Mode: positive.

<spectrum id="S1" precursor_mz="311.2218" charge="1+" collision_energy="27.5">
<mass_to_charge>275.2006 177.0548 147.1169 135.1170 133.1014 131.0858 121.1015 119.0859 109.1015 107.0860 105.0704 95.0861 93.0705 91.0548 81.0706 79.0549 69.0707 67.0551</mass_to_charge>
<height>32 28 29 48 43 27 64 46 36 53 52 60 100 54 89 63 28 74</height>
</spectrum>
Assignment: The ion is C18H31O4+. Confidence 1.00.
Chance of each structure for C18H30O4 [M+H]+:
- Sterebin A, CC(=O)C=CC1C(C)(O)C(O)C(O)C2C(C)(C)CCCC21C (0.23)
- not listed (0.77)
Fragment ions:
- 67.0551 C5H7+
- 69.0707 C5H9+
- 79.0549 C6H7+
- 81.0706 C6H9+
- 91.0548 C7H7+
- 93.0705 C7H9+
- 95.0861 C7H11+
- 105.0704 C8H9+
- 107.0860 C8H11+
- 109.1015 C8H13+
- 119.0859 C9H11+
- 121.1015 C9H13+
- 131.0858 C10H11+
- 133.1014 C10H13+
- 135.1170 C10H15+
- 147.1169 C11H15+
- 275.2006 C18H27O2+ loss of 2 H2O

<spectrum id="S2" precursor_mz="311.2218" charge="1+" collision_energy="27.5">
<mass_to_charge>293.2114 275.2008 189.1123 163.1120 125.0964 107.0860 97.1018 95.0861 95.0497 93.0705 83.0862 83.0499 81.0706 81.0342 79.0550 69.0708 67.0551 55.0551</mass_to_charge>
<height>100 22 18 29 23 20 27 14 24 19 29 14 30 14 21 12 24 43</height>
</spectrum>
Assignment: The ion is C18H31O4+. Confidence 1.00.
Fragment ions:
- 55.0551 C4H7+
- 67.0551 C5H7+
- 69.0708 C5H9+
- 79.0550 C6H7+
- 81.0342 C5H5O+
- 81.0706 C6H9+
- 83.0499 C5H7O+
- 83.0862 C6H11+
- 93.0705 C7H9+
- 95.0497 C6H7O+
- 95.0861 C7H11+
- 97.1018 C7H13+
- 107.0860 C8H11+
- 125.0964 C8H13O+
- 163.1120 C11H15O+
- 189.1123 C9H17O4+
- 275.2008 C18H27O2+ loss of 2 H2O
- 293.2114 C18H29O3+ loss of H2O

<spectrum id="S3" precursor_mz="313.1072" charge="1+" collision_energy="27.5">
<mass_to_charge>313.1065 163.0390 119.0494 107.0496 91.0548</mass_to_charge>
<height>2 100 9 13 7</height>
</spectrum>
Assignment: Likely formula C18H16O5 ([M+H]+, ion C18H17O5+). Confidence 0.89.
Fragment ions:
- 91.0548 C7H7+
- 107.0496 C7H7O+
- 119.0494 C8H7O+
- 163.0390 C9H7O3+
- 313.1065 precursor

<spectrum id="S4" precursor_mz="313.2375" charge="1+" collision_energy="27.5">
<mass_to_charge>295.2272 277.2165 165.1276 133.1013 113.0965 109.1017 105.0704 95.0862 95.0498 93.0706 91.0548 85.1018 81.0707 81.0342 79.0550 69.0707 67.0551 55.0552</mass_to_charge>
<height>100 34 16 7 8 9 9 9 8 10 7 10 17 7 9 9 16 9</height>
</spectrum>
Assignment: The ion is C18H33O4+. Confidence 1.00.
Fragment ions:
- 55.0552 C4H7+
- 67.0551 C5H7+
- 69.0707 C5H9+
- 79.0550 C6H7+
- 81.0342 C5H5O+
- 81.0707 C6H9+
- 85.1018 C6H13+
- 91.0548 C7H7+
- 93.0706 C7H9+
- 95.0498 C6H7O+
- 95.0862 C7H11+
- 105.0704 C8H9+
- 109.1017 C8H13+
- 113.0965 C7H13O+
- 133.1013 C10H13+
- 165.1276 C11H17O+
- 277.2165 C18H29O2+ loss of 2 H2O
- 295.2272 C18H31O3+ loss of H2O

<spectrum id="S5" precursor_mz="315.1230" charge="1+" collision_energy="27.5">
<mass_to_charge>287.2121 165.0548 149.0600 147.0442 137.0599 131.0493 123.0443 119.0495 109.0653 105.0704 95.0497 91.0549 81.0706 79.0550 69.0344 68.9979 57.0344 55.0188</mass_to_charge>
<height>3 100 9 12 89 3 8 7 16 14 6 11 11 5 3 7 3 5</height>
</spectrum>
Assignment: Likely formula C18H18O5 ([M+H]+, ion C18H19O5+). Confidence 0.92.
Fragment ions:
- 55.0188 C3H3O+
- 68.9979 C3HO2+
- 79.0550 C6H7+
- 81.0706 C6H9+
- 91.0549 C7H7+
- 95.0497 C6H7O+
- 105.0704 C8H9+
- 109.0653 C7H9O+
- 119.0495 C8H7O+
- 123.0443 C7H7O2+
- 137.0599 C8H9O2+
- 147.0442 C9H7O2+
- 149.0600 C9H9O2+
- 165.0548 C9H9O3+

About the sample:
Source given for the study: Sedum alfredii
Mass spectrometer: Q Exactive
Study: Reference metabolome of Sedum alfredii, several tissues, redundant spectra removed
